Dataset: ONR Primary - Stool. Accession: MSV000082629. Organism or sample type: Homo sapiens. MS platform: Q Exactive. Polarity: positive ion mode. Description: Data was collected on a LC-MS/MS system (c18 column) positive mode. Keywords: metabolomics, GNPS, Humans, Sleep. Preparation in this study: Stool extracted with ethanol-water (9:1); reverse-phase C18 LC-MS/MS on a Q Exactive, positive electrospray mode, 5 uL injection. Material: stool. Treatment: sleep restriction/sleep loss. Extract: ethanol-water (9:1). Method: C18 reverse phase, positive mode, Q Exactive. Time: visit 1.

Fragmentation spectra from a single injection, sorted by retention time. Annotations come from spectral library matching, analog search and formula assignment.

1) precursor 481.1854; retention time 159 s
137.0598	999 C8H9O2+
138.0632	29
161.0604	40
167.0703	36
237.0916	22
265.0858	115 C17H13O3+
271.0961	24
285.1119	90 C17H17O4+
297.1121	165 C18H17O4+
309.1130	24
315.1226	86 C18H19O5+
-> Best ion formula, uncertain: C27H29O8+.

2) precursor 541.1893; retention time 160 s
69.0340	50 C4H5O+
75.9518	38
75.9644	36
124.0395	87
136.9341	42
185.0417	59 C6H10NaO5+
234.0871	251 C11H15NaO4+•
235.0938	74 C11H16NaO4+
273.1126	331 C16H17O4+
329.0864	175 C14H17O9+
397.1423	67
411.8622	48
443.1513	48 C18H28NaO11+ loss of C5H6O2
479.1881	93 C22H32NaO10+ loss of CH2O3
541.1893	999 C23H34NaO13+ precursor
-> Ion C23H34NaO13+, likely [M+Na]+ of C23H34O13; structure open. Likely class: Saccharolipids.
Possible structures for C23H34O13 [M+Na]+ (probability): COc1cc(CCCO)cc(OC)c1OC1OC(COC(=O)CC(C)(O)CC(=O)O)C(O)C(O)C1O (in silico), p=0.17; not listed, p=0.83

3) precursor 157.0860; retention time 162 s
55.0184	81 C3H3O+
55.0548	742 C4H7+
56.0581	23
67.0546	37
69.0702	419 C5H9+ loss of C3H4O3
83.0857	999 C6H11+ loss of C2H2O3
84.0890	42
87.0806	47 C5H11O+ loss of C3H2O2
93.0699	65 C7H9+ loss of CH2O2 + H2O
95.0854	23
96.0525	27
97.0648	61 C6H9O+ loss of C2H4O2
111.0805	81 C7H11O+ loss of CH2O2
124.0473	23
129.0700	44
142.0778	205
-> The ion is C8H13O3+.

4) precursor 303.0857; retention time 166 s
60.0449	166
69.0338	55 C4H5O+
81.0699	56 C6H9+
93.0699	114 C7H9+
95.0493	73 C6H7O+
97.0285	71 C5H5O2+
99.0441	176 C5H7O2+
105.0700	65 C8H9+
107.0858	64 C8H11+
109.0649	151 C7H9O+
119.0856	55 C9H11+
121.0649	188 C8H9O+
123.0441	601 C7H7O2+
123.0805	56
125.0598	66 C7H9O2+
135.0443	67 C8H7O2+
135.0804	64
137.0599	188 C8H9O2+
137.0956	63
139.0390	191 C7H7O3+
147.0443	256 C9H7O2+
147.0800	55 C10H11O+
149.0963	74
151.0391	999 C8H7O3+
151.0752	118 C9H11O2+
165.0544	174 C9H9O3+
165.0910	58
175.0759	70 C11H11O2+
177.0912	56
180.1021	72
181.0500	121 C9H9O4+
193.0493	154 C10H9O4+
193.0860	214
215.1070	56 C14H15O2+ loss of C2O4
285.0756	109 C16H13O5+ loss of H2O
303.0861	535 C16H15O6+ precursor
-> Ion C16H15O6+, likely [M+H]+ of C16H14O6; structure open.
Possible structures for C16H14O6 [M+H]+ (probability): spasuberol B, Oc1ccc2c(c1)OCC(c1cc3c(cc1O)OCO3)C2O, p=0.08; Peltogynan-4-alpha-ol, Oc1ccc2c(c1)OC1c3cc(O)c(O)cc3COC1C2O, p=0.04; not listed, p=0.88

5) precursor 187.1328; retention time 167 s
55.0183	39
69.0339	26
79.0544	24
81.0700	226 C6H9+
84.0448	21
85.0286	24
91.0544	43 C7H7+ loss of C3H12O3
95.0856	230 C7H11+ loss of C3H8O3
97.0648	999 C6H9O+ loss of C4H10O2
103.0542	25
105.0699	25
115.0549	24
116.0623	25
122.1235	25
123.0804	204
125.0595	23
129.0698	196
131.0855	379
138.8408	20
141.0699	94
141.0910	896 C8H13O2+ loss of C2H6O
142.0948	81
143.0867	24
144.0575	169
145.0642	28
145.1012	116
159.0806	465
159.1171	108
170.0818	36
172.0518	126
-> Ion C10H19O3+, likely [M+H]+ of C10H18O3; structure open.

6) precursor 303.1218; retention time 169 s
69.0338	123 C4H5O+
95.0492	122 C6H7O+
97.0285	520 C5H5O2+
109.0649	157 C7H9O+
111.0441	128 C6H7O2+
123.0440	265 C7H7O2+
123.0805	126
131.0856	140 C10H11+
137.0598	160 C8H9O2+
145.0649	144 C10H9O+
145.1015	134 C11H13+
147.0806	137 C10H11O+
151.0391	405 C8H7O3+
159.0807	167 C11H11O+
167.0700	176 C9H11O3+
171.0807	124 C12H11O+
173.0967	125 C12H13O+
175.0750	143 C11H11O2+
183.0804	128 C13H11O+
187.0756	367 C12H11O2+
197.0964	240 C14H13O+
201.0917	141 C13H13O2+
205.0860	579 C12H13O3+ loss of C5H6O2
207.1021	156 C12H15O3+ loss of C5H4O2
211.0757	127 C14H11O2+ loss of C3H8O3
219.1019	409 C13H15O3+ loss of C4H4O2
225.0915	330 C15H13O2+ loss of C2H6O3
233.0810	151 C13H13O4+ loss of C4H6O
243.1021	281 C15H15O3+ loss of C2H4O2
253.0860	130 C16H13O3+ loss of CH6O2
257.1175	177 C16H17O3+ loss of CH2O2
259.0964	164 C15H15O4+ loss of C2H4O
271.0970	201 C16H15O4+ loss of CH4O
275.1275	123 C16H19O4+ loss of CO
285.1128	176 C17H17O4+ loss of H2O
303.1225	999 C17H19O5+ precursor
-> Formula only (level 4): ion C17H19O5+; adduct uncertain.

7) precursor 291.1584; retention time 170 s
69.0338	202 C4H5O+
71.0494	152 C4H7O+
81.0701	177 C6H9+
83.0493	176 C5H7O+
93.0698	238 C7H9+
95.0490	222 C6H7O+
95.0856	222 C7H11+
97.0647	174 C6H9O+
99.0440	281 C5H7O2+
105.0699	157 C8H9+
107.0855	227 C8H11+
109.0648	331 C7H9O+
119.0856	247 C9H11+
121.0648	176 C8H9O+
121.1012	137
123.0440	323 C7H7O2+
123.0807	360
125.0597	302 C7H9O2+
125.0961	177
133.1012	167
135.0806	333
137.0960	152 C9H13O+
139.0388	349 C7H7O3+
145.1013	195 C11H13+
147.0805	139 C10H11O+
149.0964	566
151.0754	188 C9H11O2+
157.1015	145 C12H13+
161.0960	304 C11H13O+
163.1117	595 C11H15O+
165.0907	135 C10H13O2+
189.1275	181 C13H17O+
205.1224	322 C13H17O2+ loss of C4H6O2
231.1384	191 C15H19O2+ loss of C2H4O2
273.1488	295 C17H21O3+ loss of H2O
291.1594	999 C17H23O4+ precursor
-> Level 4: C17H23O4+.

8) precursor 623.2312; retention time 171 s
185.0427	30
189.0529	29
205.0474	523 C9H10NaO4+
218.0554	24
218.1334	21
219.0637	144 C10H12NaO4+
233.0781	29
234.0864	999 C11H15NaO4+•
235.0918	34
247.0945	39
249.0729	144 C11H14NaO5+
257.2589	20
381.1151	349 C16H22NaO9+
395.1310	280 C17H24NaO9+
461.1789	385 C22H30NaO9+
462.1830	25
623.2316	600 C28H40NaO14+ precursor
-> Ion C28H40NaO14+, likely [M+Na]+ of C28H40O14; structure open. Likely class: Lignan glycosides.
Possible structures for C28H40O14 [M+Na]+ (probability): COc1cc(CCCO)cc(OC)c1OC(CO)C(O)c1cc(OC)c(OC2OC(CO)C(O)C(O)C2O)c(OC)c1 (in silico), p=0.16; not listed, p=0.84

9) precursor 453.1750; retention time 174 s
73.0287	247 C3H5O2+
83.0498	32
84.8918	40
92.1277	41
95.0488	41 C6H7O+
99.0442	39
109.0653	51 C7H9O+
111.0436	52 C6H7O2+
119.0853	45 C9H11+
120.9202	33
121.0648	59 C8H9O+
123.0441	75 C7H7O2+
124.0394	176
137.0596	60 C8H9O2+
140.0467	280 C7H8O3+•
149.0598	159 C9H9O2+
153.0546	69 C8H9O3+
155.0703	999 C8H11O3+
167.0702	163 C9H11O3+
177.0544	161 C10H9O3+
179.0707	51 C10H11O3+
181.0499	578 C9H9O4+
181.0859	85 C10H13O3+
185.0806	70 C9H13O4+
189.2274	42
191.0691	59
192.0797	50
195.0634	50
207.0654	80 C11H11O4+
209.0811	352 C11H13O4+
225.0766	41 C11H13O5+
227.0918	532 C11H15O5+
263.1223	44
383.1893	44
435.2443	52
-> The ion is C22H29O10+. Likely class: Organooxygen compounds.

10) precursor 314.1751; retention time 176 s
71.0495	34
81.0700	42 C6H9+
95.0493	37
95.0855	26
99.0441	40 C5H7O2+
107.0492	999 C7H7O+
108.0525	34
109.0650	26
109.1010	25
111.0806	31
119.0857	27
123.0440	31
123.0803	37
125.0598	44 C7H9O2+
125.0962	32
127.1118	32
133.0649	74 C9H9O+
137.0597	34
150.0914	712 C9H12NO+
151.0392	103 C8H7O3+
151.0754	29
151.0947	44
152.0431	32
161.0601	64 C10H9O2+
163.1122	30
175.1121	30
195.0807	27
209.1170	75 C12H17O3+
211.0766	48
223.0758	41
237.0916	81 C16H13O2+ loss of C3H11NO
255.1014	54 C16H15O3+ loss of C3H9N
261.1275	31
279.1373	38
283.0961	96
314.1711	40
-> The ion is C19H24NO3+.

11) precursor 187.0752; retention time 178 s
81.0700	55
88.0215	14
91.0543	160 C7H7+ loss of C5H4O2
93.0698	16
95.0855	36
105.0700	52 C8H9+ loss of C4H2O2
115.0542	101 C9H7+ loss of C3H4O2
116.0625	58 C9H8+•
117.0700	68 C9H9+ loss of C3H2O2
119.0855	16
123.0804	29
126.0913	27
128.0621	38
129.0699	199 C10H9+ loss of C2H2O2
130.0650	43
131.0494	15
131.0856	424 C10H11+ loss of C2O2
141.0699	150 C11H9+ loss of CH2O2
141.0917	28
143.0857	45 C11H11+ loss of CO2
144.0570	267 C10H8O+•
145.0651	79 C10H9O+ loss of C2H2O
145.1012	270
155.0490	14
157.0646	51 C11H9O+ loss of CH2O
158.0719	27
159.0805	548 C11H11O+ loss of CO
159.1167	174
160.0854	14
169.0760	13
169.1004	48
172.0520	156 C11H8O2+•
172.0883	61
173.0574	27
184.0757	97
187.0754	999 C12H11O2+ precursor
-> The ion is C12H11O2+.

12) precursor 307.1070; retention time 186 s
71.0495	17
81.0699	14
93.0700	14
95.0492	23 C6H7O+
95.0857	18
97.0648	18
99.0440	35 C5H7O2+
100.0757	53
107.0856	21
109.0648	24 C7H9O+
111.0806	14
121.0650	17
122.0600	14
123.0441	58 C7H7O2+
123.0806	22
125.0596	14
135.0802	24
136.0757	30 C8H10NO+
138.0913	68
142.0652	22
146.0601	38 C9H8NO+
149.0964	21
150.0549	17
152.0706	33 C8H10NO2+
161.0966	17
163.1118	23
164.0706	207 C9H10NO2+
167.0685	17
182.0810	39
188.0705	36 C11H10NO2+
191.0703	18
261.1021	574 C17H13N2O+ loss of CH2O2
262.1057	54
289.1535	21
289.1795	17
307.1075	999 C18H15N2O3+ precursor
-> Best ion formula, uncertain: C18H15N2O3+.

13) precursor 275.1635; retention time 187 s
81.0702	197 C6H9+
85.0285	245 C4H5O2+
93.0699	360 C7H9+
95.0856	259 C7H11+
105.0700	213 C8H9+
107.0856	272 C8H11+
109.0649	679 C7H9O+
119.0856	337 C9H11+
123.0806	491
131.0858	260 C10H11+
133.1012	293
135.0803	323
137.0962	179 C9H13O+
145.1016	275 C11H13+
147.0804	240 C10H11O+
147.1168	273 C11H15+
149.0964	208
150.0914	657
151.0754	229 C9H11O2+
157.1016	217 C12H13+
159.0808	302 C11H11O+
159.1171	165 C12H15+
161.0962	176 C11H13O+
165.0912	216 C10H13O2+
171.1170	337 C13H15+
173.0962	270 C12H13O+
173.1329	179 C13H17+
175.1120	430 C12H15O+
187.1114	173 C13H15O+ loss of C4H8O2
189.1275	999 C13H17O+ loss of C4H6O2
197.1326	186 C15H17+ loss of C2H6O3
199.1117	283 C14H15O+ loss of C3H8O2
215.1435	322 C15H19O+ loss of C2H4O2
217.1224	533 C14H17O2+ loss of C3H6O
257.1537	297 C17H21O2+ loss of H2O
275.1652	958 C17H23O3+ precursor
-> The ion is C17H23O3+.

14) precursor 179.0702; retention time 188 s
55.0184	269 C3H3O+
79.0544	28 C6H7+
81.0700	32
91.0542	189 C7H7+ benzyl/tropylium
93.0699	41 C7H9+ loss of C3H2O3
95.0492	70 C6H7O+ loss of C4H4O2
95.0857	30 C7H11+ loss of C3O3
103.0542	22 C8H7+ loss of C2H4O3
105.0699	245 C8H9+ loss of C2H2O3
107.0855	28
109.0648	48 C7H9O+ loss of C3H2O2
109.1012	32
115.0544	28 C9H7+ loss of CH2O2 + H2O
119.0492	393 C8H7O+ loss of C2H4O2
119.0855	104
121.0648	39 C8H9O+ loss of C2H2O2
121.1011	21
123.0441	55 C7H7O2+ (piece *c1ccc(O)c(OC)c1)
123.0804	40
133.0648	226 C9H9O+ loss of CH2O2
133.1011	191
135.0804	33
136.0520	31
137.0599	54 C8H9O2+ loss of C2H2O
137.0960	55
146.0362	56
147.0441	999 C9H7O2+ coumaroyl acylium
148.0472	58
151.0755	65 C9H11O2+ loss of CO
151.1117	66
158.0964	21
161.0598	555 C10H9O2+ loss of H2O
161.0960	70
162.0633	36
164.0469	23
179.0703	557 C10H11O3+ precursor
-> Putatively Coniferyl aldehyde (C10H10O3, [M+H]+): COc1cc(C=CC=O)ccc1O. Compound class: Benzenoids > Phenols.

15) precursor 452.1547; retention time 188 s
106.0288	38
124.0393	124 C6H6NO2+
125.0597	45 C7H9O2+
137.0599	60 C8H9O2+
153.0547	316 C8H9O3+
154.0626	44
167.0708	29
185.0809	999 C9H13O4+
186.0844	49
250.0710	27
268.0815	165 C12H14NO6+
316.1302	52
-> Ion C21H26NO10+, likely [M+H]+ of C21H25NO10; structure open.
Possible structures for C21H25NO10 [M+H]+ (probability): COc1cc(OC2OC(COC(=O)c3cccnc3)C(O)C(O)C2O)cc(OC)c1OC (in silico), p=0.22; not listed, p=0.78

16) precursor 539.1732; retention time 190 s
57.0340	8
95.0493	10
97.9396	9
99.0443	13
109.0647	12
121.8969	9
133.0498	11
133.1014	13
137.0591	15 C8H9O2+
149.0959	8
151.0391	17 C8H7O3+
151.0755	11
161.0599	11
163.1321	9
167.0705	16 C9H11O3+
169.0469	18 C6H10NaO4+
176.0448	10
177.0512	10
180.1016	20
181.0507	11
185.0422	133 C6H10NaO5+
232.0706	13
233.0783	115 C11H14NaO4+
241.1009	9
267.0829	111 C11H16NaO6+
269.0632	10
288.1588	10
311.0717	45
329.0845	352 C12H18NaO9+
329.1224	20 C15H21O8+
395.1307	54 C17H24NaO9+
477.1747	126 C22H30NaO10+ loss of CH2O3
479.1516	54 C21H28NaO11+ loss of C2H4O2
539.1732	999 C23H32NaO13+ precursor
-> Ion C23H32NaO13+, likely [M+Na]+ of C23H32O13; structure open. Likely class: Saccharolipids.
Possible structures for C23H32O13 [M+Na]+ (probability): COc1cc(C=CCO)cc(OC)c1OC1OC(COC(=O)CC(C)(O)CC(=O)O)C(O)C(O)C1O, p=0.44; COC(=O)CCc1ccc(OC)cc1OC1OC(COC(=O)CC(C)(O)CC(=O)O)C(O)C(O)C1O, p=0.05; not listed, p=0.51

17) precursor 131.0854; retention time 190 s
56.9652	29
57.0703	11
71.9296	16
72.9374	45
74.0967	10
84.0808	21
89.9399	9
90.9477	16
91.0542	391 C7H7+ loss of C3H4
92.0575	16
102.0462	17
103.0543	259 C8H7+ loss of C2H4
104.0576	11
107.9503	13
113.9639	19
115.0543	26 C9H7+ loss of CH4
116.0621	97 C9H8+•
125.9609	20
129.0699	96
131.0855	999 C10H11+ precursor
-> The ion is C10H11+.

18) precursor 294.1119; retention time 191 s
69.0338	39
71.0494	42 C4H7O+
81.0701	38
93.0699	41 C7H9+
95.0492	40 C6H7O+
95.0856	48
97.0647	37
99.0441	58 C5H7O2+
107.0491	999 C7H7O+
107.0856	60 C8H11+
109.0648	56 C7H9O+
109.1013	46
119.0856	41 C9H11+
121.1014	39
123.0803	37
125.0598	67 C7H9O2+
125.0961	43
133.1011	40
135.0806	38
137.0962	31
144.0805	66 C10H10N+
145.1012	38
146.0600	429 C9H8NO+
147.1169	28
149.0963	59
151.0392	36
151.0758	32
153.0913	41
161.0960	32
163.1119	50
173.0961	34
188.0705	911 C11H10NO2+
189.0736	37
207.1018	38
275.1643	37
276.1621	32
-> Best ion formula, uncertain: C18H16NO3+.
